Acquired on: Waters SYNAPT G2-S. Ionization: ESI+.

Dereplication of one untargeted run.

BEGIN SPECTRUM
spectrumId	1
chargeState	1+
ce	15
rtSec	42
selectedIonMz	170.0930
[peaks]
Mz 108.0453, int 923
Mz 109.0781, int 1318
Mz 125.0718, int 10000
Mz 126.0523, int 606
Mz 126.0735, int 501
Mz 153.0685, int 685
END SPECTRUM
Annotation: Ion C7H12N3O2+, likely [M+H]+ of C7H11N3O2; structure open. Class: Carboxylic acids and derivatives.
Fragment ions: 125.0718 C6H9N2O+ (CH3NO lost); 108.0453 C6H6NO+ (CH6N2O lost)
Structure candidates, most likely first: 0.25 1-Methyl-L-histidine, Cn1cnc(CC(N)C(=O)O)c1 as [M+H]+; 0.03 3-methylhistidine, C[n+]1c[nH]cc1CC(N)C(=O)O as [M+H]+; 0.72 something else

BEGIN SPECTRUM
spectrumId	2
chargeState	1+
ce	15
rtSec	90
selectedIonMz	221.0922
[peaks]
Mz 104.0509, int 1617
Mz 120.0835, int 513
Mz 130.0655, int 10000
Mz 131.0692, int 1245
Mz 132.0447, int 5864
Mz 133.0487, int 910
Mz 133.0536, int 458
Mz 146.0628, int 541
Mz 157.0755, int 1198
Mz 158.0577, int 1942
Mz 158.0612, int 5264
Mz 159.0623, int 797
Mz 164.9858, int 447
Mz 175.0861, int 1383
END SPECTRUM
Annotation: Ion C11H13N2O3+, likely [M+H]+ of C11H12N2O3; structure open.
Fragment ions: 175.0861 C10H11N2O+ (CH2O2 lost); 158.0612 C10H8NO+ (CH5NO2 lost); 157.0755 C10H9N2+ (CH2O2 + H2O lost); 132.0447 C8H6NO+ (C3H7NO2 lost); 130.0655 C9H8N+ (C2H5NO3 lost); 104.0509 C7H6N+
Structure candidates for C11H12N2O3 [M+H]+, most likely first: 0.35 Oxindolylalanine, NC(CC1C(=O)Nc2ccccc21)C(=O)O; 0.65 something else

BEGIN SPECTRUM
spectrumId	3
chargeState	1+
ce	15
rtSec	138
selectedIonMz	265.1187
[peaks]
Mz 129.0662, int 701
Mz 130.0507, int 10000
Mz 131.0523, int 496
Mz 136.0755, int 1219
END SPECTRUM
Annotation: C13H16N2O4, seen as [M+H]+; assigned to Phenylacetylglutamine, NC(=O)CCC(NC(=O)Cc1ccccc1)C(=O)O.
Fragment ions: 136.0755 C8H10NO+ from *NC(=O)Cc1ccccc1; 130.0507 C5H8NO3+ from *C(CCC(N)=O)C(=O)O; 129.0662 C5H9N2O2+
Structure candidates for C13H16N2O4 [M+H]+, most likely first: 0.92 Phenylacetylglutamine, NC(=O)CCC(NC(=O)Cc1ccccc1)C(=O)O; 0.08 something else

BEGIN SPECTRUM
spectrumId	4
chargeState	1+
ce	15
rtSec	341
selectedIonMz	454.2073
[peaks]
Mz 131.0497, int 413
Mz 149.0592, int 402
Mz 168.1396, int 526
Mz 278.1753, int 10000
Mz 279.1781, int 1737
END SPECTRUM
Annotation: Ion C22H32NO9+, likely [M+H]+ of C22H31NO9; structure open.
Fragment ions: 278.1753 C16H24NO3+; 168.1396 C10H18NO+; 149.0592 C9H9O2+; 131.0497 C9H7O+
Structure candidates for C22H31NO9 [M+H]+, most likely first: 0.08 O=C(O)C1OC(Oc2cc(CCCCC(=O)N3CCCCC3)ccc2O)C(O)C(O)C1O (in silico); 0.08 O=C(O)C1OC(Oc2ccc(CCCCC(=O)N3CCCCC3)cc2O)C(O)C(O)C1O (in silico); 0.84 something else

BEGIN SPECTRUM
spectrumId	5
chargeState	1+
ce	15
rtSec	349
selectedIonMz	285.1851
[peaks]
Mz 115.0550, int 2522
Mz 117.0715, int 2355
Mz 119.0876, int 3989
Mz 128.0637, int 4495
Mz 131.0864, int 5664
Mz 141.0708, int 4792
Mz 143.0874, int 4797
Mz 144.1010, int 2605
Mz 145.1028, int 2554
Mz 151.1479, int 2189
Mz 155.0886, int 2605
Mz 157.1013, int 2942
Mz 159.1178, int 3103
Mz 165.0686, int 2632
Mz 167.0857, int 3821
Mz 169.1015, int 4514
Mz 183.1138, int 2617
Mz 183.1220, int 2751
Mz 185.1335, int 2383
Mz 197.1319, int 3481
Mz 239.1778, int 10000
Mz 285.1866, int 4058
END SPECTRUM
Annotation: Composition C19H25O2+; not identified further.
Fragment ions: 285.1866 precursor; 239.1778 C18H23+ (CH2O2 lost); 197.1319 C15H17+ (C4H8O2 lost); 185.1335 C14H17+; 169.1015 C13H13+; 167.0857 C13H11+; 159.1178 C12H15+; 157.1013 C12H13+; 151.1479 C11H19+; 141.0708 C11H9+; 131.0864 C10H11+; 115.0550 C9H7+

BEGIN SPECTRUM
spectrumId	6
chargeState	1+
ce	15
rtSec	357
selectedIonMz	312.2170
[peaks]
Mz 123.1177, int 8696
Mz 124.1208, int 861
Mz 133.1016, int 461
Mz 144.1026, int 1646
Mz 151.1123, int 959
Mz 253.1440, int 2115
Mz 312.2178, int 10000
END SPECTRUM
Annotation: Composition C17H30NO4+; not identified further.
Fragment ions: 312.2178 precursor; 253.1440 C14H21O4+ (C3H9N lost); 151.1123 C10H15O+; 144.1026 C7H14NO2+; 133.1016 C10H13+; 123.1177 C9H15+
Structure candidates for C17H29NO4 [M+H]+, most likely first: 0.23 CC(C)=CCCC(C)=CC(=O)OC(CC(=O)[O-])C[N+](C)(C)C; 0.77 something else
